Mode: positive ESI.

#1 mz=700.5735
264.269 / 100.0 "C18H34N+" | 682.563 / 52.5 "C40H76NO7+" | 520.510 / 51.6 "C34H66NO2+" | 683.572 / 20.0 | 265.273 / 19.9 | 502.498 / 19.8 "C34H64NO+" | 521.513 / 16.2 | 282.280 / 8.2 "C18H36NO+" | 252.268 / 7.6 "C17H34N+" | 503.499 / 5.8 | 490.501 / 3.4 | 266.271 / 3.0 | 522.515 / 2.9 | 236.239 / 2.6 | 504.512 / 2.6 | 684.565 / 2.4 | 256.263 / 2.2 | 444.323 / 2.2 | 265.238 / 2.0 | 283.281 / 2.0 | 208.208 / 1.9 | 699.004 / 1.3
Best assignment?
Lipid: HexCer 18:1;O2/16:0 (C40H77NO8, [M+H]+). Observed at 8.6 min.

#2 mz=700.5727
264.268 / 100.0 "C18H34N+" | 520.512 / 68.2 | 682.561 / 58.0 "C40H76NO7+" | 521.516 / 29.6 | 683.567 / 26.1 | 265.270 / 14.3 | 502.500 / 9.2 "C34H64NO+" | 252.270 / 8.8 | 503.496 / 6.3 | 522.521 / 5.8 | 208.205 / 5.7 "C14H26N+" | 504.514 / 5.2 "C34H66NO+" | 698.484 / 4.8 | 490.498 / 4.7 "C33H64NO+" | 266.271 / 3.9 | 282.281 / 3.8 | 697.464 / 2.7 | 253.265 / 2.4 | 684.582 / 2.4 | 525.538 / 2.3 | 255.129 / 2.1 | 223.087 / 2.0
Which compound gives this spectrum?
hexosylceramide; HexCer 18:1;O2/16:0; C40H77NO8; [M+H]+. Observed at 8.6 min.

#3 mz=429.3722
429.373 / 100.0 "precursor" | 165.091 / 46.3 "C10H13O2+" | 163.112 / 11.8 "C11H15O+" | 233.154 / 7.3 "C15H21O2+" | 177.093 / 5.8 | 219.138 / 5.7 "C14H19O2+" | 205.122 / 5.7 "C13H17O2+" | 166.093 / 5.6 | 201.129 / 3.7 | 191.111 / 3.0 | 427.308 / 3.0 | 345.276 / 2.9 "C23H37O2+" | 179.106 / 2.9 "C11H15O2+" | 401.337 / 2.8 | 411.372 / 2.6 | 149.096 / 2.5 "C10H13O+" | 175.110 / 2.5 | 317.249 / 2.4 | 261.139 / 2.3 | 193.122 / 2.2 "C12H17O2+" | 137.096 / 2.1 "C9H13O+" | 275.190 / 2.1
Identity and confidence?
Composition C29H49O2+; not identified further. Observed at 8.7 min.

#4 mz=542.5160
524.504 / 100.0 "C33H66NO3+" | 270.279 / 76.9 "C17H36NO+" | 525.509 / 33.5 | 506.493 / 29.2 "C33H64NO2+" | 542.511 / 26.7 "precursor" | 252.263 / 23.5 | 95.086 / 18.8 "C7H11+" | 256.262 / 14.2 "C16H34NO+" | 238.248 / 13.2 | 240.266 / 12.7 | 254.248 / 11.8 "C16H32NO+" | 268.270 / 11.5 | 121.101 / 11.0 "C9H13+" | 271.280 / 11.0 | 272.259 / 10.7 "C16H34NO2+" | 109.101 / 9.8 "C8H13+" | 525.471 / 9.8 | 135.116 / 8.5 "C10H15+" | 288.288 / 8.3 "C17H38NO2+" | 177.161 / 7.5 | 226.257 / 7.5 | 116.063 / 7.3
What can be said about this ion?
Likely formula C33H67NO4 ([M+H]+, ion C33H68NO4+). Class: Sphingolipids. Observed at 8.7 min.

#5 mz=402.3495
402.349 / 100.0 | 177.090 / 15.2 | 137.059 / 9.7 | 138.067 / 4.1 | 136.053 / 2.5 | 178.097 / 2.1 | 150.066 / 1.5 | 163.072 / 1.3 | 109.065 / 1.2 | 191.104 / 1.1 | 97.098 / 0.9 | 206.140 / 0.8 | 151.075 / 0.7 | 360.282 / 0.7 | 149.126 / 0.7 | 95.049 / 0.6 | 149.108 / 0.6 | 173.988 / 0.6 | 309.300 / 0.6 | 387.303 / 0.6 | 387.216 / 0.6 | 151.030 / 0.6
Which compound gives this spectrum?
Unknown. Observed at 8.7 min.

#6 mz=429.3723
429.372 / 100.0 "precursor" | 165.090 / 34.3 "C10H13O2+" | 163.111 / 10.5 "C11H15O+" | 205.122 / 6.7 "C13H17O2+" | 167.068 / 4.4 | 166.093 / 4.4 | 233.154 / 4.1 "C15H21O2+" | 191.105 / 3.8 | 219.138 / 3.6 "C14H19O2+" | 177.092 / 3.2 | 275.196 / 2.8 | 175.111 / 2.6 "C12H15O+" | 85.101 / 2.3 "C6H13+" | 303.233 / 2.2 "C20H31O2+" | 317.246 / 2.1 "C21H33O2+" | 201.127 / 2.0 "C14H17O+" | 149.095 / 1.9 "C10H13O+" | 289.215 / 1.7 "C19H29O2+" | 97.099 / 1.6 | 345.278 / 1.6 "C23H37O2+" | 411.362 / 1.5 "C29H47O+" | 247.168 / 1.5 "C16H23O2+"
Annotation?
Composition C29H49O2+; not identified further. Class: Prenol lipids. Observed at 8.8 min.

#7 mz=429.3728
429.372 / 100.0 "precursor" | 165.091 / 69.5 "C10H13O2+" | 163.111 / 11.7 "C11H15O+" | 205.121 / 9.1 "C13H17O2+" | 191.107 / 8.7 "C12H15O2+" | 167.071 / 7.1 | 166.094 / 6.4 | 177.092 / 6.3 | 219.138 / 6.3 "C14H19O2+" | 149.097 / 6.2 "C10H13O+" | 411.363 / 4.9 "C29H47O+" | 401.344 / 4.2 | 233.153 / 4.2 "C15H21O2+" | 289.219 / 3.8 | 175.113 / 3.4 | 179.106 / 3.3 "C11H15O2+" | 135.081 / 3.2 "C9H11O+" | 303.230 / 3.1 "C20H31O2+" | 151.078 / 2.9 | 85.101 / 2.8 "C6H13+" | 95.086 / 2.7 | 164.111 / 2.7
Which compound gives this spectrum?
Composition C29H49O2+; not identified further. Class: Prenol lipids. Observed at 8.8 min.

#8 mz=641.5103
294.244 / 100.0 "C18H32NO2+" | 237.222 / 59.9 "C16H29O+" | 106.050 / 38.8 "C3H8NO3+" | 312.252 / 37.7 "C18H34NO3+" | 399.286 / 36.7 "C21H39N2O5+" | 145.059 / 36.6 | 381.277 / 31.2 | 266.247 / 25.4 "C17H32NO+" | 623.495 / 25.0 "C36H67N2O6+" | 295.246 / 15.8 | 238.226 / 13.6 | 400.286 / 13.0 | 330.264 / 11.5 "C18H36NO4+" | 116.035 / 11.2 | 382.282 / 8.3 | 267.251 / 8.1 | 417.294 / 7.0 "C21H41N2O6+" | 83.086 / 6.7 "C6H11+" | 624.500 / 6.7 | 308.265 / 5.3 | 326.269 / 5.3 "C19H36NO3+" | 163.068 / 5.1
What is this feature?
Composition C36H69N2O7+; not identified further. Class: Carboxylic acids and derivatives. Observed at 8.8 min.

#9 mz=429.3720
429.372 / 100.0 "precursor" | 165.090 / 50.5 "C10H13O2+" | 167.070 / 13.3 | 163.110 / 10.2 | 219.137 / 9.2 "C14H19O2+" | 205.120 / 8.3 | 191.105 / 6.7 "C12H15O2+" | 233.153 / 5.5 "C15H21O2+" | 177.090 / 5.4 | 166.093 / 4.1 | 149.096 / 3.6 "C10H13O+" | 151.073 / 3.3 | 275.199 / 3.3 "C18H27O2+" | 207.103 / 3.3 | 175.112 / 2.8 "C12H15O+" | 201.127 / 2.7 "C14H17O+" | 164.116 / 2.6 | 97.102 / 2.6 | 247.172 / 2.6 | 189.128 / 2.5 "C13H17O+" | 317.245 / 2.5 "C21H33O2+" | 411.366 / 2.4
What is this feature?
Composition C29H49O2+; not identified further. Observed at 8.8 min.

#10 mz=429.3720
429.372 / 100.0 "precursor" | 165.091 / 87.8 "C10H13O2+" | 167.070 / 16.6 | 427.357 / 14.6 | 177.091 / 13.8 "C11H13O2+" | 163.112 / 12.4 "C11H15O+" | 191.106 / 12.2 "C12H15O2+" | 166.092 / 9.0 | 205.121 / 6.0 "C13H17O2+" | 289.215 / 5.7 "C19H29O2+" | 175.112 / 5.6 "C12H15O+" | 219.141 / 5.0 | 303.239 / 4.7 | 97.103 / 4.5 | 207.103 / 4.5 | 149.098 / 3.8 | 401.340 / 3.5 | 168.076 / 3.4 | 151.075 / 3.2 | 413.339 / 3.2 | 164.082 / 3.0 | 187.109 / 3.0
Best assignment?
Composition C29H49O2+; not identified further. Observed at 8.8 min.

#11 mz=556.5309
556.531 / 100.0 "precursor" | 538.520 / 93.8 "C34H68NO3+" | 539.525 / 32.6 | 270.280 / 20.4 "C17H36NO+" | 520.511 / 16.4 | 288.289 / 8.8 "C17H38NO2+" | 252.268 / 6.7 "C17H34N+" | 521.515 / 6.6 | 540.529 / 5.9 | 268.266 / 5.8 | 271.281 / 5.6 | 81.069 / 4.3 "C6H9+" | 286.274 / 2.9 | 253.275 / 2.6 | 95.086 / 1.5 | 296.261 / 1.5 | 314.276 / 1.5 | 251.237 / 1.4 | 522.517 / 1.4 | 97.101 / 1.4 | 226.252 / 1.3 | 541.528 / 1.3
Best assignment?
Likely formula C34H69NO4 ([M+H]+, ion C34H70NO4+). Class: Sphingolipids. Observed at 8.9 min.

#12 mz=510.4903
264.269 / 100.0 "C18H34N+" | 236.238 / 85.4 "C16H30N+" | 492.479 / 76.6 "C32H62NO2+" | 208.209 / 45.0 | 474.466 / 20.8 "C32H60NO+" | 493.486 / 17.9 | 265.270 / 15.4 | 237.241 / 14.5 | 282.279 / 11.3 "C18H36NO+" | 254.248 / 9.4 "C16H32NO+" | 462.465 / 8.2 "C31H60NO+" | 226.216 / 6.8 "C14H28NO+" | 475.472 / 6.8 | 252.264 / 5.8 | 494.480 / 5.7 | 284.292 / 5.5 | 196.207 / 5.2 | 255.247 / 4.9 | 211.206 / 4.7 "C14H27O+" | 209.217 / 4.5 | 250.257 / 4.5 | 95.084 / 4.2
Best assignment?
Level 3: Cer 32:1;O2 | C32H63NO3 | [M+H]+. Observed at 8.9 min.

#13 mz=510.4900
492.477 / 100.0 "C32H62NO2+" | 208.206 / 80.2 "C14H26N+" | 264.268 / 37.7 "C18H34N+" | 236.236 / 33.6 "C16H30N+" | 493.479 / 32.3 | 226.214 / 16.7 | 494.491 / 15.5 | 209.208 / 11.3 | 265.272 / 10.8 | 475.471 / 10.5 | 474.465 / 9.9 "C32H60NO+" | 237.240 / 8.7 | 462.460 / 7.9 | 282.283 / 7.1 | 254.250 / 5.6 | 252.267 / 5.4 "C17H34N+" | 224.241 / 4.8 | 196.203 / 4.5 | 221.112 / 4.0 | 111.117 / 3.2 | 227.215 / 3.2 | 97.104 / 3.1
What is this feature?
Likely formula C32H63NO3 ([M+H]+, ion C32H64NO3+). Class: Sphingolipids. Observed at 8.9 min.

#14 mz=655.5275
308.257 / 100.0 "C19H34NO2+" | 357.276 / 61.1 "C24H37O2+" | 106.049 / 51.5 | 145.061 / 51.2 "C5H9N2O3+" | 395.291 / 36.4 "C22H39N2O4+" | 280.264 / 34.1 "C18H34NO+" | 413.301 / 29.3 "C22H41N2O5+" | 326.269 / 23.6 "C19H36NO3+" | 309.263 / 22.9 | 330.260 / 22.9 | 81.070 / 15.5 "C6H9+" | 638.522 / 14.3 "C37H70N2O6+•" | 163.071 / 13.1 "C5H11N2O4+" | 247.174 / 12.7 | 637.519 / 12.3 | 161.130 / 10.9 | 93.070 / 9.7 "C7H9+" | 281.267 / 9.7 | 359.297 / 9.4 | 233.224 / 8.9 | 139.109 / 8.5 | 83.084 / 8.4
What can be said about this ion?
Likely formula C37H70N2O7 ([M+H]+, ion C37H71N2O7+). Class: Carboxylic acids and derivatives. Observed at 9.0 min.
Candidates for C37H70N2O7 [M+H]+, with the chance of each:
CC(C)CCCCCCCCCCCC(=O)OC(CCCCCCCCCCCC(C)C)CC(=O)NCC(=O)NC(CO)C(=O)O (0.47)
NAGlySer 15:0/17:0, CCCCCCCCCCCCCCC(=O)OC(CCCCCCCC)CCCCCCCC(=O)NCC(=O)NC(CO)C(=O)O (0.11)
none of these (0.42)

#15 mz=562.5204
264.268 / 100.0 "C18H34N+" | 544.511 / 32.4 "C36H66NO2+" | 265.272 / 22.6 | 545.515 / 21.2 "C36H67NO2+•" | 526.498 / 15.2 "C36H64NO+" | 282.281 / 13.8 | 252.266 / 9.3 | 121.104 / 3.6 | 514.502 / 3.3 | 283.283 / 3.2 | 527.514 / 3.1 | 135.116 / 3.0 | 253.274 / 3.0 | 262.256 / 2.9 | 559.464 / 2.7 | 266.276 / 2.3 | 546.520 / 2.1 | 560.513 / 1.8 | 81.069 / 1.8 | 280.251 / 1.7 | 327.336 / 1.7 | 247.242 / 1.7
Which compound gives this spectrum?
ceramide; Cer 18:1;O2/18:2; C36H67NO3; [M+H]+. Observed at 9.1 min.

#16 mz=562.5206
264.268 / 100.0 "C18H34N+" | 544.509 / 62.4 "C36H66NO2+" | 545.513 / 26.3 | 265.270 / 19.5 | 282.281 / 18.0 | 252.269 / 14.2 "C17H34N+" | 526.505 / 10.2 | 262.254 / 9.5 "C18H32N+" | 546.521 / 6.7 | 279.229 / 6.5 | 82.066 / 5.8 "C5H8N+" | 559.479 / 5.6 | 283.281 / 4.4 | 266.277 / 4.2 | 95.084 / 3.4 | 527.497 / 3.3 | 121.097 / 3.2 | 135.115 / 2.5 | 514.495 / 2.5 | 81.074 / 2.4 | 151.148 / 2.3 | 263.237 / 2.3
What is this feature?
ceramide; Cer 18:1;O2/18:2; C36H67NO3; [M+H]+. Observed at 9.1 min.

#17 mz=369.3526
369.353 / 100.0 "precursor" | 147.117 / 15.6 "C11H15+" | 161.132 / 14.0 "C12H17+" | 109.102 / 10.4 | 135.116 / 10.0 "C10H15+" | 175.148 / 7.0 "C13H19+" | 95.085 / 6.1 "C7H11+" | 215.181 / 5.5 | 259.245 / 5.5 | 287.274 / 5.0 "C21H35+" | 203.179 / 4.1 "C15H23+" | 123.118 / 4.1 | 133.101 / 4.0 "C10H13+" | 243.207 / 3.7 | 83.084 / 3.7 | 233.224 / 3.6 | 189.164 / 3.5 "C14H21+" | 219.211 / 3.5 "C16H27+" | 119.087 / 3.5 | 229.196 / 3.3 | 257.227 / 3.3 "C19H29+" | 273.260 / 3.3
Identity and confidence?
Composition C27H45+; not identified further. Class: Steroids and steroid derivatives. May be an in-source fragment. Observed at 9.2 min.

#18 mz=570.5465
552.536 / 100.0 "C35H70NO3+" | 570.549 / 86.2 "precursor" | 553.540 / 31.4 | 284.294 / 24.4 "C18H38NO+" | 266.287 / 14.3 | 534.523 / 14.3 "C35H68NO2+" | 535.532 / 10.6 | 302.304 / 7.0 "C18H40NO2+" | 554.543 / 6.2 | 285.297 / 5.1 | 254.282 / 4.7 | 286.275 / 4.4 "C17H36NO2+" | 268.265 / 3.3 | 177.161 / 2.8 | 97.102 / 2.2 | 254.263 / 2.2 | 267.281 / 2.1 | 95.085 / 2.0 | 329.289 / 1.9 | 568.453 / 1.9 | 551.435 / 1.8 | 281.124 / 1.7
Annotation?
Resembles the [M+H]+ spectrum of Cer 36:0;O2 (m/z 568.5663); the precursor differs by +O -CH2. Formula C35H71NO4, [M+H]+. Treat the relationship as a lead only. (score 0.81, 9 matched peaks). Observed at 9.2 min.

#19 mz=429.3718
429.371 / 100.0 "precursor" | 165.090 / 91.1 "C10H13O2+" | 163.111 / 15.5 "C11H15O+" | 205.121 / 9.1 "C13H17O2+" | 177.090 / 8.3 | 164.081 / 8.0 | 166.094 / 7.2 | 233.151 / 7.0 | 219.137 / 6.7 "C14H19O2+" | 191.108 / 6.5 | 149.096 / 6.2 "C10H13O+" | 137.096 / 5.8 "C9H13O+" | 175.111 / 4.7 "C12H15O+" | 317.248 / 3.8 "C21H33O2+" | 289.217 / 3.8 | 201.127 / 3.7 "C14H17O+" | 275.198 / 3.5 | 411.360 / 3.4 | 247.166 / 3.2 | 136.089 / 2.9 | 401.345 / 2.7 | 121.100 / 2.7
Annotation?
Composition C29H49O2+; not identified further. Class: Prenol lipids. Observed at 9.3 min.

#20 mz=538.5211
264.269 / 100.0 "C18H34N+" | 520.513 / 43.1 | 282.280 / 20.6 "C18H36NO+" | 265.273 / 20.3 | 521.516 / 11.6 | 502.499 / 9.2 "C34H64NO+" | 252.267 / 5.9 "C17H34N+" | 490.498 / 3.7 | 522.521 / 3.3 | 283.285 / 3.2 | 503.498 / 3.0 | 256.265 / 2.8 | 253.273 / 2.2 | 236.235 / 2.0 | 82.066 / 1.9 | 83.085 / 1.0 | 521.578 / 1.0
Identity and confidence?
Fragments are those of a ceramide. Mass fits Cer 18:1;O2/16:0, C34H67NO3, as [M+H]+. Observed at 9.5 min.

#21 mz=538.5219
264.270 / 100.0 | 520.511 / 51.3 | 265.272 / 18.9 | 521.515 / 16.3 | 282.281 / 16.2 | 252.270 / 7.4 | 502.500 / 7.0 "C34H64NO+" | 208.205 / 4.2 "C14H26N+" | 490.501 / 3.6 | 503.503 / 3.2 | 283.281 / 2.7 | 82.065 / 2.1 | 522.515 / 2.1 | 266.274 / 1.9 | 236.238 / 1.8 | 256.259 / 1.3 | 211.208 / 1.2 | 253.270 / 1.1 | 491.498 / 1.1 | 247.246 / 1.1
Best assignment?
ceramide; Cer 18:1;O2/16:0; C34H67NO3; [M+H]+. Observed at 9.6 min.

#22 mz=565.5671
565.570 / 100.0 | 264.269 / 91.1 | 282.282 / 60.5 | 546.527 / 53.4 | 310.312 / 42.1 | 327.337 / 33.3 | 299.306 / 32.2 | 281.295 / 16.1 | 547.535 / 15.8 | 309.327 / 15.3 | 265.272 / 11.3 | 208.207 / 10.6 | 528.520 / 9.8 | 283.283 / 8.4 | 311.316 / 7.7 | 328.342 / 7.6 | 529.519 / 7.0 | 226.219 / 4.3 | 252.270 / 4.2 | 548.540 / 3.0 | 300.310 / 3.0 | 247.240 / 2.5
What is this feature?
No annotation. Observed at 9.6 min.

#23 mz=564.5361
264.269 / 100.0 "C18H34N+" | 546.526 / 44.8 "C36H68NO2+" | 282.277 / 30.8 "C18H36NO+" | 265.273 / 19.1 | 547.527 / 15.5 | 528.515 / 10.2 "C36H66NO+" | 310.311 / 10.0 "C20H40NO+" | 327.339 / 9.7 | 299.306 / 7.2 | 252.266 / 5.3 | 283.290 / 4.5 | 281.298 / 3.8 | 311.317 / 3.4 | 529.516 / 3.2 | 253.276 / 2.8 | 82.065 / 2.5 | 309.326 / 2.5 | 516.519 / 1.9 | 548.534 / 1.9 | 266.274 / 1.8 | 300.303 / 1.6 | 95.086 / 1.4
Best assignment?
Fragments are those of a ceramide. Mass fits Cer 18:1;O2/18:1, C36H69NO3, as [M+H]+. Observed at 9.6 min.

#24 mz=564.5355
264.268 / 100.0 "C18H34N+" | 546.524 / 61.8 "C36H68NO2+" | 282.277 / 34.5 | 265.271 / 25.0 | 547.530 / 19.5 | 327.337 / 9.3 | 528.518 / 9.2 | 310.308 / 9.1 | 252.268 / 8.3 "C17H34N+" | 548.541 / 7.8 | 529.514 / 6.7 | 299.302 / 6.5 | 309.328 / 5.2 | 281.299 / 4.9 | 283.282 / 4.0 | 517.520 / 2.3 | 516.510 / 2.0 | 311.322 / 2.0 | 82.065 / 1.8 | 253.269 / 1.6 | 95.085 / 1.6 | 121.101 / 1.6
What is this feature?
ceramide; Cer 18:1;O2/18:1; C36H69NO3; [M+H]+. Double-bond positions are not determined. Observed at 9.7 min.

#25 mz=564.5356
264.269 / 100.0 "C18H34N+" | 546.523 / 44.8 "C36H68NO2+" | 282.279 / 30.5 "C18H36NO+" | 265.272 / 24.5 | 547.529 / 21.6 | 327.338 / 13.7 | 299.306 / 11.6 | 309.324 / 7.8 | 281.296 / 7.1 | 252.272 / 6.5 | 548.533 / 6.1 | 310.307 / 5.1 | 528.509 / 4.8 | 561.487 / 3.7 | 283.286 / 3.6 | 266.283 / 3.4 | 211.206 / 3.2 | 237.111 / 3.2 | 97.066 / 2.9 | 517.514 / 2.9 | 529.518 / 2.9 | 300.315 / 2.8
Which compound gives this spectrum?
Level 3: Cer 18:1;O2/18:1 | C36H69NO3 | [M+H]+. Observed at 9.7 min.

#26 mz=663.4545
439.203 / 100.0 "C26H32O4P+" | 663.457 / 80.9 "precursor" | 495.267 / 76.8 "C30H40O4P+" | 607.391 / 76.5 "C38H56O4P+" | 327.081 / 47.8 | 383.139 / 40.5 "C22H24O4P+" | 496.269 / 34.2 | 251.046 / 30.1 | 551.324 / 28.4 "C34H48O4P+" | 608.387 / 25.8 | 440.203 / 16.6 | 384.142 / 15.4 | 328.082 / 10.7 | 385.148 / 10.5 | 497.267 / 7.9 | 552.321 / 7.9 | 441.211 / 7.5 | 495.219 / 6.9 | 147.117 / 6.7 | 307.107 / 6.1 | 607.329 / 5.8 | 660.556 / 5.5
What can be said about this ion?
C42H63O4P, [M+H]+: Tris(2,4-di-tert-butylphenyl)phosphate or an isomer (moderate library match). CC(C)(C)c1ccc(OP(=O)(Oc2ccc(C(C)(C)C)cc2C(C)(C)C)Oc2ccc(C(C)(C)C)cc2C(C)(C)C)c(C(C)(C)C)c1. (Organic phosphoric acids and derivatives). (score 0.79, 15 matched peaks). Observed at 9.9 min.

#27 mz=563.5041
263.236 / 100.0 "C18H31O+" | 245.227 / 57.3 "C18H29+" | 97.100 / 44.5 | 265.252 / 39.3 "C18H33O+" | 179.142 / 29.6 "C12H19O+" | 95.084 / 28.3 | 111.117 / 27.5 "C8H15+" | 81.070 / 27.1 "C6H9+" | 83.084 / 25.9 | 165.128 / 21.9 "C11H17O+" | 247.239 / 21.6 | 161.132 / 20.1 "C12H17+" | 163.149 / 19.5 "C12H19+" | 283.265 / 18.4 | 123.117 / 16.7 "C9H15+" | 179.180 / 15.6 "C13H23+" | 545.487 / 15.1 | 193.156 / 14.6 | 125.131 / 14.1 | 189.165 / 14.1 "C14H21+" | 281.252 / 14.0 | 548.541 / 13.3
What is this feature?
Composition C36H67O4+; not identified further. Class: Fatty Acyls. Observed at 9.9 min.

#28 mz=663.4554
439.202 / 100.0 "C26H32O4P+" | 663.451 / 88.5 "precursor" | 495.268 / 73.6 "C30H40O4P+" | 607.388 / 60.5 "C38H56O4P+" | 383.137 / 59.6 | 327.078 / 59.2 | 251.050 / 56.3 | 608.393 / 48.1 | 440.208 / 44.9 | 552.347 / 42.7 | 551.318 / 37.9 | 496.273 / 28.0 | 328.079 / 16.2 | 384.143 / 14.6 | 99.044 / 14.3 | 609.413 / 14.0 | 233.034 / 13.1 | 124.085 / 12.4 | 247.102 / 11.8 | 497.267 / 10.8 | 147.117 / 10.5 "C11H15+" | 608.346 / 9.9
Best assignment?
Composition C42H64O4P+; not identified further. Class: Organic phosphoric acids and derivatives. Observed at 9.9 min.
Candidates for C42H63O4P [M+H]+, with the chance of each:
Tris(2,4-di-tert-butylphenyl)phosphate, CC(C)(C)c1ccc(OP(=O)(Oc2ccc(C(C)(C)C)cc2C(C)(C)C)Oc2ccc(C(C)(C)C)cc2C(C)(C)C)c(C(C)(C)C)c1 (0.15)
none of these (0.85)

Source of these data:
Sample origin: Homo sapiens
Mass spectrometer: maXis
Sample: extract: methanol-water (1:1); material: feces; clinical group: healthy; method: reverse phase C18, ESI positive, maXis II
Study: twin study
Tags: fecal, NAFLD, twins
